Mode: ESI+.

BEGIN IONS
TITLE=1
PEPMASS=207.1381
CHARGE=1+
80.9482 16
99.0441 89 C5H7O2+
109.0649 20 C7H9O+
119.0856 20 C9H11+
121.0649 100 C8H9O+
121.1012 14 C9H13+
147.0806 20 C10H11O+
149.0964 95 C10H13O+
189.1278 14 C13H17O+
207.1385 59 C13H19O2+ precursor
END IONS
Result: The ion is C13H19O2+. tR 565 s.

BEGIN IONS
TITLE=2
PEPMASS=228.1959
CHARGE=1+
81.0701 40 C6H9+
83.0857 35 C6H11+
95.0856 100 C7H11+
97.1012 28 C7H13+
109.1013 67 C8H13+
119.0856 21 C9H11+
133.1012 24 C10H13+
175.1482 77 C13H19+
193.1587 33 C13H21O+
228.1962 15 C13H26NO2+ precursor
END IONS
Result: The ion is C13H26NO2+. Likely class: Fatty Acyls. tR 565 s.

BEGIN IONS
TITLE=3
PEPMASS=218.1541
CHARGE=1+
91.0543 2
93.0700 2
98.9842 1
105.0700 1
109.0649 2
118.0652 3
119.0492 100 C8H7O+
146.0965 4 C10H12N+
164.1071 36 C10H14NO+
218.1541 88 C14H20NO+ precursor
END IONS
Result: Likely formula C14H19NO ([M+H]+, ion C14H20NO+). Likely class: Benzene and substituted derivatives. tR 569 s.

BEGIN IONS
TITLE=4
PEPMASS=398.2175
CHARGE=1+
95.0493 4
97.1011 3
105.0336 57 C7H5O+
107.0857 4
125.0961 6 C8H13O+
149.0600 100 C9H9O2+
215.1282 72 C11H19O4+
259.1544 5 C13H23O5+
327.2520 7
363.1577 4
END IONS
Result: Likely formula C20H28O7 ([M+NH4]+, ion C20H32NO7+). tR 570 s.
Candidates for C20H28O7 [M+NH4]+, with the chance of each: 0.16 O=C(O)CCCCCCCC(=O)OCCOCCOC(=O)c1ccccc1 (in silico); 0.84 not listed

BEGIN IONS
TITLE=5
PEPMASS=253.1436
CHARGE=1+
95.0493 2
95.0857 2
98.9843 24
105.0336 84 C7H5O+
107.0855 2
125.0961 2
131.1068 3
133.1014 1
163.0756 100 C10H11O2+
235.1696 2
END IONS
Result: Likely formula C14H20O4 ([M+H]+, ion C14H21O4+). Likely class: Benzene and substituted derivatives. tR 570 s.
Candidates for C14H20O4 [M+H]+, with the chance of each: 0.09 1-(1-methoxypropan-2-yloxy)propan-2-yl benzoate, COCC(C)OCC(C)OC(=O)c1ccccc1; 0.07 3-(3-methoxypropoxy)propyl benzoate, COCCCOCCCOC(=O)c1ccccc1; 0.05 2-(2-methoxypropoxy)propyl benzoate, COC(C)COC(C)COC(=O)c1ccccc1; 0.79 not listed

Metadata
Source given for the study: environmental samples
Acquired on: Q Exactive
Setting: coral reef
Material: reef water dissolved organic matter
Title: Moorea2021 Diel PearlJam Recharge
Accession: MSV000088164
